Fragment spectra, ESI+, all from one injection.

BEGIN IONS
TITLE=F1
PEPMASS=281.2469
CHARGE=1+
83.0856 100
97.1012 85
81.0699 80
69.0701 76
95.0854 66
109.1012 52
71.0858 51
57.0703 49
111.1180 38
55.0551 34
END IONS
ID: Composition C18H33O2+; not identified further. Confidence 1.00. Elutes at 6.1 min.
Assigned peaks: 109.1012: C8H13+ | 97.1012: C7H13+ | 95.0854: C7H11+ | 83.0856: C6H11+ | 81.0699: C6H9+ | 71.0858: C5H11+ | 69.0701: C5H9+ | 57.0703: C4H9+ | 55.0551: C4H7+

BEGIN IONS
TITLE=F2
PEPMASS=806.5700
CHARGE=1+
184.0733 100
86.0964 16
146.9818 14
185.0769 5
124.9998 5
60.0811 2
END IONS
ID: Lipid PC 38:6 (C46H80NO8P, [M+H]+); chains and positions are not fixed. Confidence 0.96. Elutes at 6.1 min.
Assigned peaks: 184.0733: C5H15NO4P+ | 124.9998: C2H6O4P+ | 86.0964: C5H12N+

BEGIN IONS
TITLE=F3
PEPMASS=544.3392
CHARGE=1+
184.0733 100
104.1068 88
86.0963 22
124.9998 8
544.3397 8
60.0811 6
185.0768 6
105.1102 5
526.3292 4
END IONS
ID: LPC 20:4, C28H50NO7P, [M+H]+; lysophosphatidylcholine by its class-specific fragments. Elutes at 5.0 min.
Assigned peaks: 544.3397: C28H51NO7P+ (precursor) | 184.0733: C5H15NO4P+ | 124.9998: C2H6O4P+ | 104.1068: C5H14NO+ | 86.0963: C5H12N+ | 60.0811: C3H10N+

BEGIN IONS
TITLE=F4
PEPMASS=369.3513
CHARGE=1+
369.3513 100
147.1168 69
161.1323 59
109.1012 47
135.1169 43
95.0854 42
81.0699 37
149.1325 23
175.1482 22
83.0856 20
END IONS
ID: Composition C27H45+; not identified further. Likely class: Steroids and steroid derivatives. Confidence 1.00. Elutes at 6.8 min.
Assigned peaks: 369.3513: C27H45+ (precursor) | 175.1482: C13H19+ | 161.1323: C12H17+ | 149.1325: C11H17+ | 147.1168: C11H15+ | 135.1169: C10H15+ | 109.1012: C8H13+ | 95.0854: C7H11+ | 83.0856: C6H11+ | 81.0699: C6H9+

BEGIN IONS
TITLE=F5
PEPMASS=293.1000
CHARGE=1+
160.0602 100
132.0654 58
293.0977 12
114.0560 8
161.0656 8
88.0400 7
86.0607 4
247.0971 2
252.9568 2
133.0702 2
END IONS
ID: C10H16N2O8, seen as [M+H]+; assigned to EDTA, O=C(O)CN(CCN(CC(=O)O)CC(=O)O)CC(=O)O. Confidence 0.92. Elutes at 4.4 min.
Chance of each structure for C10H16N2O8 [M+H]+: EDTA, O=C(O)CN(CCN(CC(=O)O)CC(=O)O)CC(=O)O (92%) | other (8%)
Assigned peaks: 293.0977: C10H17N2O8+ (precursor) | 160.0602: C6H10NO4+ (*CCN(CC(=O)O)CC(=O)O) | 132.0654: C5H10NO3+ | 88.0400: C3H6NO2+

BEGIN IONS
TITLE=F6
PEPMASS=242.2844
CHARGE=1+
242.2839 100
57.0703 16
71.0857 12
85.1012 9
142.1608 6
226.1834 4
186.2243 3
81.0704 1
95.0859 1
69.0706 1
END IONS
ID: Composition C16H36N+; not identified further. Confidence 1.00. Elutes at 5.6 min.
Assigned peaks: 242.2839: C16H36N+ (precursor) | 85.1012: C6H13+ | 71.0857: C5H11+ | 69.0706: C5H9+ | 57.0703: C4H9+

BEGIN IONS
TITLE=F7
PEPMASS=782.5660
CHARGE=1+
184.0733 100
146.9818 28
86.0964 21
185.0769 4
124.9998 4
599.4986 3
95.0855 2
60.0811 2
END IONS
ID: Composition C42H82NNaO8P+; not identified further. Confidence 0.95. Elutes at 6.8 min.
Assigned peaks: 146.9818: C2H5NaO4P+ | 86.0964: C5H12N+

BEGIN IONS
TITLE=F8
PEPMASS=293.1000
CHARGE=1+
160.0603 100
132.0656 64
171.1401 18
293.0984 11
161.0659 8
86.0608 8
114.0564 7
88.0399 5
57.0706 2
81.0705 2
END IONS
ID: C10H16N2O8, seen as [M+H]+; assigned to EDTA, O=C(O)CN(CCN(CC(=O)O)CC(=O)O)CC(=O)O. Confidence 0.92. Elutes at 4.2 min.
Chance of each structure for C10H16N2O8 [M+H]+: EDTA, O=C(O)CN(CCN(CC(=O)O)CC(=O)O)CC(=O)O (92%) | other (8%)
Assigned peaks: 293.0984: C10H17N2O8+ (precursor) | 160.0603: C6H10NO4+ (*CCN(CC(=O)O)CC(=O)O) | 132.0656: C5H10NO3+ | 88.0399: C3H6NO2+ | 86.0608: C4H8NO+

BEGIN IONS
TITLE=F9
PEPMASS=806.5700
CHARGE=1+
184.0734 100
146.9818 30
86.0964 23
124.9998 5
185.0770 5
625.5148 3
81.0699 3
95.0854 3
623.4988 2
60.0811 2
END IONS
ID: Lipid PC 38:6 (C46H80NO8P, [M+H]+); chains and positions are not fixed. Confidence 0.94. Elutes at 6.7 min.
Assigned peaks: 184.0734: C5H15NO4P+ | 124.9998: C2H6O4P+ | 86.0964: C5H12N+

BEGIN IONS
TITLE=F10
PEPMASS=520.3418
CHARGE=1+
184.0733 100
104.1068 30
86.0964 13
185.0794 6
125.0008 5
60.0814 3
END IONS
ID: [M+H]+ of LPC 18:2, C26H50NO7P (rule-based lipid annotation). The chain is known only by its carbons and double bonds. Elutes at 4.6 min.
Assigned peaks: 184.0733: C5H15NO4P+ | 125.0008: C2H6O4P+ | 104.1068: C5H14NO+ | 86.0964: C5H12N+

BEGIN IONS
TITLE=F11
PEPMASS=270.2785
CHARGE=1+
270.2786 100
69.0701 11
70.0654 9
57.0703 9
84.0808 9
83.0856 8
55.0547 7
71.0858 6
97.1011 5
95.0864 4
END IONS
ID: Composition C17H36NO+; not identified further. Confidence 1.00. Elutes at 5.8 min.
Assigned peaks: 270.2786: C17H36NO+ (precursor) | 97.1011: C7H13+ | 95.0864: C7H11+ | 84.0808: C5H10N+ | 83.0856: C6H11+ | 71.0858: C5H11+ | 70.0654: C4H8N+ | 69.0701: C5H9+ | 57.0703: C4H9+ | 55.0547: C4H7+

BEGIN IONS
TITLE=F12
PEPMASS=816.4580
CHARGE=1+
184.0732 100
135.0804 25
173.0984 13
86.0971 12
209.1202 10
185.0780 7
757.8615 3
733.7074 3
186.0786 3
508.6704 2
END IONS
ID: No annotation. Elutes at 4.3 min.

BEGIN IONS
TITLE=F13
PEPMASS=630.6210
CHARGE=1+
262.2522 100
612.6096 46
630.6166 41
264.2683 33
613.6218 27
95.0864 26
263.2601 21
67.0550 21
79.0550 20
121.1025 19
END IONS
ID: Level 3: Cer 42:2;O2 | C42H81NO3 | [M+H-H2O]+. Sum composition; the individual chains are not resolved. Elutes at 6.7 min.
Assigned peaks: 630.6166: C42H80NO2+ (precursor) | 612.6096: C42H78NO+ (loss of H2O) | 264.2683: C18H34N+ | 262.2522: C18H32N+ | 95.0864: C7H11+ | 79.0550: C6H7+ | 67.0550: C5H7+

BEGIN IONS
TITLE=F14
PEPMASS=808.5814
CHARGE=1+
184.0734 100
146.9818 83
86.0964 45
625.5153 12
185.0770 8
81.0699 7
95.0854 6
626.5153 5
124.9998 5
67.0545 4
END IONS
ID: Ion formula probably C44H84NNaO8P+. Confidence 0.52. Elutes at 6.9 min.
Assigned peaks: 146.9818: C2H5NaO4P+ | 95.0854: C7H11+ | 86.0964: C5H12N+ | 81.0699: C6H9+ | 67.0545: C5H7+

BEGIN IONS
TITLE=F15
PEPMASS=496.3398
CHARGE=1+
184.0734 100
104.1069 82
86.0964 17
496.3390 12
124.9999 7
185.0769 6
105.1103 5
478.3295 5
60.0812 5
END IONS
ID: [M+H]+ of LPC 16:0, C24H50NO7P (rule-based lipid annotation). The spectrum gives chain length, not branching or attachment site. Elutes at 5.2 min.
Assigned peaks: 496.3390: C24H51NO7P+ (precursor) | 478.3295: C24H49NO6P+ (loss of H2O) | 184.0734: C5H15NO4P+ | 124.9999: C2H6O4P+ | 104.1069: C5H14NO+ | 86.0964: C5H12N+ | 60.0812: C3H10N+

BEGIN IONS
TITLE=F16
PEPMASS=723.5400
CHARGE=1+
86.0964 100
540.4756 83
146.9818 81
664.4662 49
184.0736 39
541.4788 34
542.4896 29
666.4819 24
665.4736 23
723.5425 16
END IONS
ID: C39H77N2NaO6P+; most likely C39H77N2O6P as [M+Na]+. No structure assigned. Confidence 0.98. Elutes at 5.7 min.
Assigned peaks: 723.5425: C39H77N2NaO6P+ (precursor) | 666.4819: C36H70NNaO6P+ (loss of C3H7N) | 664.4662: C36H68NNaO6P+ (loss of C3H9N) | 542.4896: C34H65NNaO2+ | 146.9818: C2H5NaO4P+ | 86.0964: C5H12N+

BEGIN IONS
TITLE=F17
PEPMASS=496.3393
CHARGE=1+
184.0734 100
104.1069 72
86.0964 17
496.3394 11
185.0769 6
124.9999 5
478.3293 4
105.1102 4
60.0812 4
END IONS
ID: [M+H]+ of LPC 16:0, C24H50NO7P (rule-based lipid annotation). Branching and the place of the chain on the backbone are not determined. Elutes at 5.4 min.
Assigned peaks: 496.3394: C24H51NO7P+ (precursor) | 478.3293: C24H49NO6P+ (loss of H2O) | 184.0734: C5H15NO4P+ | 124.9999: C2H6O4P+ | 104.1069: C5H14NO+ | 86.0964: C5H12N+ | 60.0812: C3H10N+

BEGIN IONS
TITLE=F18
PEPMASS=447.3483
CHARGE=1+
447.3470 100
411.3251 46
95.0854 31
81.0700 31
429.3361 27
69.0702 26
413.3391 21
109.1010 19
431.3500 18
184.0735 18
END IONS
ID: Formula only (level 4): ion C28H47O4+; adduct uncertain. Elutes at 5.6 min.
Assigned peaks: 447.3470: C28H47O4+ (precursor) | 429.3361: C28H45O3+ (loss of H2O) | 411.3251: C28H43O2+ (loss of 2 H2O) | 184.0735: C9H12O4+• | 109.1010: C8H13+ | 95.0854: C7H11+ | 81.0700: C6H9+ | 69.0702: C5H9+

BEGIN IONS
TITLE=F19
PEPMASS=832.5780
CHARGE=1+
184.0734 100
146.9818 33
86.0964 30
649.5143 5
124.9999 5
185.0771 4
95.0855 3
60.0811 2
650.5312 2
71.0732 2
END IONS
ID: C48H83NO8P+; most likely C48H82NO8P as [M+H]+. No structure assigned. Confidence 0.96. Elutes at 6.0 min.
Assigned peaks: 184.0734: C5H15NO4P+ | 124.9999: C2H6O4P+ | 86.0964: C5H12N+

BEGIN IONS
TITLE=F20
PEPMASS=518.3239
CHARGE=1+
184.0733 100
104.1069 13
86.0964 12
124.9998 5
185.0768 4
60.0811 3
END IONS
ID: Composition C24H50NNaO7P+; not identified further. Another ion of the same compound would help confirm this. Confidence 0.94. Elutes at 4.9 min.
Assigned peaks: 104.1069: C5H14NO+ | 86.0964: C5H12N+

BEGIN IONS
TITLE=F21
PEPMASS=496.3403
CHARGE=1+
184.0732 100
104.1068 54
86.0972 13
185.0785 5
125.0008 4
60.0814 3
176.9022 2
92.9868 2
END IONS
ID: Fragments are those of a lysophosphatidylcholine. Mass fits LPC 16:0, C24H50NO7P, as [M+H]+. The spectrum gives chain length, not branching or attachment site. Elutes at 4.4 min.
Assigned peaks: 184.0732: C5H15NO4P+ | 125.0008: C2H6O4P+ | 104.1068: C5H14NO+ | 86.0972: C5H12N+

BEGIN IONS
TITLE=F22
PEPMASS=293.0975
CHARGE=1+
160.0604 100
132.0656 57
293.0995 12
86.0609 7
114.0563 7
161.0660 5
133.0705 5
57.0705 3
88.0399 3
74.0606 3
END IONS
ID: Putatively EDTA (C10H16N2O8, [M+H]+): O=C(O)CN(CCN(CC(=O)O)CC(=O)O)CC(=O)O. Elutes at 4.0 min.
Assigned peaks: 293.0995: C10H17N2O8+ (precursor) | 160.0604: C6H10NO4+ (*CCN(CC(=O)O)CC(=O)O) | 132.0656: C5H10NO3+ | 88.0399: C3H6NO2+ | 86.0609: C4H8NO+ | 74.0606: C3H8NO+

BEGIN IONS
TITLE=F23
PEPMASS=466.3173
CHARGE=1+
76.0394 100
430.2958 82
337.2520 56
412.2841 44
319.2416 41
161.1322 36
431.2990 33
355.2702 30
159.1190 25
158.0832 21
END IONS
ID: Tentative: glycohyocholic acid (C26H43NO6, [M+H]+), CC(CCC(=O)NCC(=O)O)C1CCC2C3C(O)C(O)C4CC(O)CCC4(C)C3CCC12C, or a close isomer. Ambiguous: glycocholic acid (CC(CCC(=O)NCC(=O)O)C1CCC2C3C(O)CC4CC(O)CCC4(C)C3CC(O)C12C) fits too. Elutes at 3.7 min.
Assigned peaks: 412.2841: C26H38NO3+ (loss of 3 H2O) | 337.2520: C24H33O+ | 319.2416: C24H31+ | 161.1322: C12H17+ | 76.0394: C2H6NO2+

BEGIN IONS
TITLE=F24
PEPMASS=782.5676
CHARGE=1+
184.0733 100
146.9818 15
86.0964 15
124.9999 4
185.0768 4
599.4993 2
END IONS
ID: Composition C42H82NNaO8P+; not identified further. Confidence 0.95. Elutes at 6.6 min.
Assigned peaks: 146.9818: C2H5NaO4P+ | 86.0964: C5H12N+

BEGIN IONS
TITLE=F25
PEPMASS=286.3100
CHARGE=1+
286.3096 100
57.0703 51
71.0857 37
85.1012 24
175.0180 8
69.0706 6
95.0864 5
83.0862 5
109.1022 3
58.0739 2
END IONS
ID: Composition C18H40NO+; not identified further. Confidence 1.00. Elutes at 5.5 min.
Assigned peaks: 286.3096: C18H40NO+ (precursor) | 95.0864: C7H11+ | 85.1012: C6H13+ | 83.0862: C6H11+ | 71.0857: C5H11+ | 69.0706: C5H9+ | 57.0703: C4H9+

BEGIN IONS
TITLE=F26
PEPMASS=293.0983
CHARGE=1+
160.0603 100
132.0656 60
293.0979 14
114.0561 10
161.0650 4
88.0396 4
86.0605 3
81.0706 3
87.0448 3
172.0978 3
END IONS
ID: EDTA, C10H16N2O8, [M+H]+, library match (level 2). SMILES C(=O)(O)CN(CCN(CC(=O)O)CC(=O)O)CC(=O)O. Elutes at 4.6 min.
Assigned peaks: 293.0979: C10H17N2O8+ (precursor) | 160.0603: C6H10NO4+ (*CCN(CC(=O)O)CC(=O)O) | 132.0656: C5H10NO3+ | 88.0396: C3H6NO2+ | 86.0605: C4H8NO+

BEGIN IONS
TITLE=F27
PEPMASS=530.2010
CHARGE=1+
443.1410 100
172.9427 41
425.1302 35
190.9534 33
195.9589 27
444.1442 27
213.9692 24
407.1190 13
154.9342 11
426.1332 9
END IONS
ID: No annotation. Elutes at 3.7 min.

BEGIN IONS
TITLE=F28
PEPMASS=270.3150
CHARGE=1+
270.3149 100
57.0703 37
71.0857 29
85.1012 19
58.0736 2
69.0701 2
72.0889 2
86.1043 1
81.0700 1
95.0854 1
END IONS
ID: Composition C18H40N+; not identified further. Confidence 1.00. Elutes at 5.3 min.
Assigned peaks: 270.3149: C18H40N+ (precursor) | 85.1012: C6H13+ | 71.0857: C5H11+ | 69.0701: C5H9+ | 57.0703: C4H9+

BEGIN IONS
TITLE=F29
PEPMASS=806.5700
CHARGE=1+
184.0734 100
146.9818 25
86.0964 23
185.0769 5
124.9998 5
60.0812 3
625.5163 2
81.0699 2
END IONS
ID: Lipid PC 38:6 (C46H80NO8P, [M+H]+); chains and positions are not fixed. Confidence 0.95. Elutes at 6.5 min.
Assigned peaks: 184.0734: C5H15NO4P+ | 124.9998: C2H6O4P+ | 86.0964: C5H12N+

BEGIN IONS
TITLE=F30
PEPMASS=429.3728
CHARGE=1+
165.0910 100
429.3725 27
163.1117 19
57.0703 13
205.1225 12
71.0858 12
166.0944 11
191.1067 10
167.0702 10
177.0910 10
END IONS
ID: Composition C29H49O2+; not identified further. Confidence 0.99. Elutes at 6.4 min.
Chance of each structure: Cc1c(C)c2c(c(C)c1O)C=CC(C)(CCCC(C)CCCC(C)CCCC(C)C)O2 as [M+H]+ (12%) | Tocopherylquinone, CC1=C(C)C(=O)C(CCC(C)(O)CCCC(C)CCCC(C)CCCC(C)C)=C(C)C1=O as [M+H-H2O]+ (9%) | Cc1c(C)c2c(c(C)c1O)CCC(C)(CCCC(C)CCCC(C)CCCC(C)(C)O)O2 as [M+H-H2O]+ (4%) | 13-hydroxy-alpha-tocopherol, Cc1c(C)c2c(c(C)c1O)CCC(C)(CCCC(C)CCCC(C)CCCC(C)CO)O2 as [M+H-H2O]+ (3%) | other (72%)
Assigned peaks: 429.3725: C29H49O2+ (precursor) | 205.1225: C13H17O2+ | 191.1067: C12H15O2+ | 177.0910: C11H13O2+ | 165.0910: C10H13O2+ | 163.1117: C11H15O+ | 71.0858: C5H11+ | 57.0703: C4H9+

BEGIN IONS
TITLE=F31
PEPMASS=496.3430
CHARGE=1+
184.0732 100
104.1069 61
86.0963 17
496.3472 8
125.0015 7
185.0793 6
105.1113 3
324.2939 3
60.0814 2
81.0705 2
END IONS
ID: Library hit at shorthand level: LPC 16:0 | C24H50NO7P | [M+H]+. The spectrum gives chain length, not branching or attachment site. Elutes at 4.6 min.
Assigned peaks: 184.0732: C5H15NO4P+ | 104.1069: C5H14NO+ | 86.0963: C5H12N+ | 60.0814: C3H10N+

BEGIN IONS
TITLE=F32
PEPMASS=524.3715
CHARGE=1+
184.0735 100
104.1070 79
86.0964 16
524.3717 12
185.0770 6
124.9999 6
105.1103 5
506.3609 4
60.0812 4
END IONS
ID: [M+H]+ of LPC 18:0, C26H54NO7P (rule-based lipid annotation). Branching and the place of the chain on the backbone are not determined. Elutes at 5.5 min.
Assigned peaks: 524.3717: C26H55NO7P+ (precursor) | 506.3609: C26H53NO6P+ (loss of H2O) | 184.0735: C5H15NO4P+ | 124.9999: C2H6O4P+ | 104.1070: C5H14NO+ | 86.0964: C5H12N+ | 60.0812: C3H10N+

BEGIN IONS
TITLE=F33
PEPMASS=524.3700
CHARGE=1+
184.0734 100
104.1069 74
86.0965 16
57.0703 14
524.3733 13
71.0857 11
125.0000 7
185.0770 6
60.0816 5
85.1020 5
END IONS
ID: LPC 18:0, C26H54NO7P, [M+H]+; lysophosphatidylcholine by its class-specific fragments. Elutes at 5.7 min.
Assigned peaks: 524.3733: C26H55NO7P+ (precursor) | 184.0734: C5H15NO4P+ | 125.0000: C2H6O4P+ | 104.1069: C5H14NO+ | 86.0965: C5H12N+ | 85.1020: C6H13+ | 71.0857: C5H11+ | 60.0816: C3H10N+ | 57.0703: C4H9+

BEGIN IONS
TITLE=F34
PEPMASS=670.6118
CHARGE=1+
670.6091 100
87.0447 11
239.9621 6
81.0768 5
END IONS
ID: Lipid Cer 42:2;O2 (C42H81NO3, [M+Na]+); chains and positions are not fixed. Another ion of the same compound would help confirm this. Confidence 0.91. Elutes at 6.7 min.
Assigned peaks: 670.6091: C42H81NNaO3+ (precursor) | 87.0447: C4H7O2+

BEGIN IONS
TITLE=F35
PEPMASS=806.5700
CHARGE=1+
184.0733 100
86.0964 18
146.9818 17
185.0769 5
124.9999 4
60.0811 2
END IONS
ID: Lipid PC 38:6 (C46H80NO8P, [M+H]+); chains and positions are not fixed. Confidence 0.96. Elutes at 6.3 min.
Assigned peaks: 184.0733: C5H15NO4P+ | 124.9999: C2H6O4P+ | 86.0964: C5H12N+

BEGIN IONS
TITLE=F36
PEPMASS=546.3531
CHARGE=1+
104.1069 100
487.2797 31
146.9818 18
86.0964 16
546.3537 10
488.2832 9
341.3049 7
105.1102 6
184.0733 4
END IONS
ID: Composition C26H54NNaO7P+; not identified further. Confidence 1.00. Elutes at 5.4 min.
Assigned peaks: 546.3537: C26H54NNaO7P+ (precursor) | 487.2797: C23H45NaO7P+ (loss of C3H9N) | 341.3049: C21H41O3+ | 146.9818: C2H5NaO4P+ | 104.1069: C5H14NO+ | 86.0964: C5H12N+

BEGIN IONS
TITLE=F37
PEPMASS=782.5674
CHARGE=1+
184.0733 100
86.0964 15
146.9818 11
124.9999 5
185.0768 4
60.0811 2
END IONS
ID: Composition C42H82NNaO8P+; not identified further. Confidence 0.95. Elutes at 6.3 min.
Assigned peaks: 146.9818: C2H5NaO4P+ | 86.0964: C5H12N+

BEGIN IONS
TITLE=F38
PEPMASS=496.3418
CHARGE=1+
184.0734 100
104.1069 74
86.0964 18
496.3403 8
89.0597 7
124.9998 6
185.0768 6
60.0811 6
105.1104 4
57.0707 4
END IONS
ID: Lipid: LPC 16:0 (C24H50NO7P, [M+H]+). Elutes at 5.7 min.
Assigned peaks: 496.3403: C24H51NO7P+ (precursor) | 184.0734: C5H15NO4P+ | 124.9998: C2H6O4P+ | 104.1069: C5H14NO+ | 86.0964: C5H12N+ | 60.0811: C3H10N+

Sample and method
Source: Homo sapiens
Mass spectrometer: Q Exactive
Preparation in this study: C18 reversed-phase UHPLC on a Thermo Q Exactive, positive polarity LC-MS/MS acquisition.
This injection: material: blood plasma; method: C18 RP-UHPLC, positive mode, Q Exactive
Project: ONR HumanStudy
